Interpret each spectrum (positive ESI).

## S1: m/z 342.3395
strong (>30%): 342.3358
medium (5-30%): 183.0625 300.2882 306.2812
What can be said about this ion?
Composition C21H44NO2+; not identified further. (p = 0.98). Retention time: 3.3 min.
Peak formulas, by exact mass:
  342.3358 precursor
  300.2882 C18H38NO2+

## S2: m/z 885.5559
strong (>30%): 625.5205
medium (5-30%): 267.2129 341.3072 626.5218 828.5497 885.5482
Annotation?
C47H82O13P+; most likely C47H81O13P as [M+H]+. No structure assigned. Class: Glycerophospholipids. (p = 0.98). Retention time: 5.8 min.
Peak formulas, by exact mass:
  885.5482 precursor
  625.5205 C41H69O4+

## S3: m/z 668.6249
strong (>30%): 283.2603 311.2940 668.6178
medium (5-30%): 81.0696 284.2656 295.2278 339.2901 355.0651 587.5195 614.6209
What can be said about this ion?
Best ion formula, uncertain: C41H82NO5+. Retention time: 6.7 min.
Peak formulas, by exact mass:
  668.6178 precursor
  339.2901 C21H39O3+
  311.2940 C20H39O2+
  295.2278 C18H31O3+
  81.0696 C6H9+

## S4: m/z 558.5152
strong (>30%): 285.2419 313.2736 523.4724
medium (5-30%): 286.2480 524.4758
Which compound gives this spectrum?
diacylglycerol; DG 14:0_16:0; C33H64O5; [M+NH4]+. Retention time: 6.7 min.
Peak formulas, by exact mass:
  523.4724 C33H63O4+
  313.2736 C19H37O3+
  285.2419 C17H33O3+

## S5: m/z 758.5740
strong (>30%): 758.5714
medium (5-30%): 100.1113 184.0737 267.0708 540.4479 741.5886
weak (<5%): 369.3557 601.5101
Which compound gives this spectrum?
Level 3: PC 34:2 | C42H80NO8P | [M+H]+. Retention time: 7.0 min.
Peak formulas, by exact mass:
  758.5714 precursor
  184.0737 C5H15NO4P+
  100.1113 C6H14N+

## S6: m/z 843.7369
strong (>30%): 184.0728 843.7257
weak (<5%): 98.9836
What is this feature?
[M+H]+ of SM 44:1;O2, C49H99N2O6P (rule-based lipid annotation). Sum composition; the individual chains are not resolved. Retention time: 7.4 min.
Peak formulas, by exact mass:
  843.7257 precursor
  184.0728 C5H15NO4P+
  98.9836 H4O4P+

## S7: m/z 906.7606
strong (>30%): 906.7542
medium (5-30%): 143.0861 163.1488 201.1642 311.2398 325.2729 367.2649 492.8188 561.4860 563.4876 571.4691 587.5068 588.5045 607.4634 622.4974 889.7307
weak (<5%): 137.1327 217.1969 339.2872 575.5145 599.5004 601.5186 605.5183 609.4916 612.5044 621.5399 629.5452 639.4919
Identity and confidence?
Composition C58H100NO6+; not identified further. Class: Glycerolipids. (p = 0.96). Retention time: 7.7 min.
Peak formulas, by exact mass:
  906.7542 precursor
  889.7307 C58H97O6+
  622.4974 C41H66O4+•
  609.4916 C36H67NO6+•
  605.5183 C41H67NO2+•
  601.5186 C39H69O4+
  599.5004 C39H67O4+
  587.5068 C41H65NO+•
  575.5145 C41H67O+
  571.4691 C37H63O4+
  563.4876 C35H65NO4+•
  561.4860 C36H65O4+
  367.2649 C25H35O2+
  339.2872 C21H39O3+
  325.2729 C20H37O3+
  201.1642 C15H21+
  163.1488 C12H19+
  143.0861 C11H11+
  137.1327 C10H17+

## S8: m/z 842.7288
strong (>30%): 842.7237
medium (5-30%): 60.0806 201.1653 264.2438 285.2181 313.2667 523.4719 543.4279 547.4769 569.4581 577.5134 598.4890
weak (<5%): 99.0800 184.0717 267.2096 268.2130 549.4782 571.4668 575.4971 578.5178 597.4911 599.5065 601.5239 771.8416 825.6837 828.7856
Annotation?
Composition C53H96NO6+; not identified further. Class: Glycerolipids. (p = 0.93). Retention time: 7.7 min.
Peak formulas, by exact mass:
  842.7237 precursor
  599.5065 C39H67O4+
  597.4911 C39H65O4+
  569.4581 C37H61O4+
  549.4782 C34H63NO4+•
  543.4279 C34H57NO4+•
  523.4719 C33H63O4+
  267.2096 C20H27+
  184.0717 C9H12O4+•
  99.0800 C6H11O+

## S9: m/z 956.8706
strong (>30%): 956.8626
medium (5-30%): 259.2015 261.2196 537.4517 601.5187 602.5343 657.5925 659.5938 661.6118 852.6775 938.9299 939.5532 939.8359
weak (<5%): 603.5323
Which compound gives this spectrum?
Composition C61H114NO6+; not identified further. Class: Glycerolipids. (p = 1.00). Retention time: 8.2 min.
Peak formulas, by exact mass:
  956.8626 precursor
  939.8359 C61H111O6+
  661.6118 C43H81O4+
  659.5938 C43H79O4+
  603.5323 C39H71O4+
  602.5343 C35H72NO6+
  601.5187 C39H69O4+
  537.4517 C33H61O5+
  261.2196 C18H29O+

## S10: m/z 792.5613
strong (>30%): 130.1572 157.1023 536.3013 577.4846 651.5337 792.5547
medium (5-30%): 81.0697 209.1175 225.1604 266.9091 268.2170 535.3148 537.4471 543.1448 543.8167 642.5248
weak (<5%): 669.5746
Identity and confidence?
Lipid: PE 40:6 (C45H78NO8P, [M+H]+). Retention time: 8.4 min.
Peak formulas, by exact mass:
  792.5547 precursor
  651.5337 C43H71O4+
  537.4471 C33H61O5+
  535.3148 C30H48O6P+
  225.1604 C10H26O3P+
  209.1175 C12H17O3+
  81.0697 C6H9+

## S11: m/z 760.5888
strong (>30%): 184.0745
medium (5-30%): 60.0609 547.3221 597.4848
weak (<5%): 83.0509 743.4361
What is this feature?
PC 34:1, C42H82NO8P, [M+H]+; phosphatidylcholine by its class-specific fragments. Retention time: 12.5 min.
Peak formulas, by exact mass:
  184.0745 C12H10NO+

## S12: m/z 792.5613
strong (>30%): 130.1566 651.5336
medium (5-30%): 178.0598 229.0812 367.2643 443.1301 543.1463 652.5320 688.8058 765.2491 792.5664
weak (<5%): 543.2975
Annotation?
Fragments are those of a phosphatidylethanolamine. Mass fits PE 40:6, C45H78NO8P, as [M+H]+. Retention time: 13.5 min.
Peak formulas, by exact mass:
  652.5320 C42H70NO4+
  651.5336 C43H71O4+
  367.2643 C25H35O2+

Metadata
Mass spectrometer: 6560 Q-TOF LC/MS
Study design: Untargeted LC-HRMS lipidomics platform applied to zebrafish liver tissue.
Sample: run type: pooled QC
Data set: Lipidomics of zebrafish liver tissues
Repository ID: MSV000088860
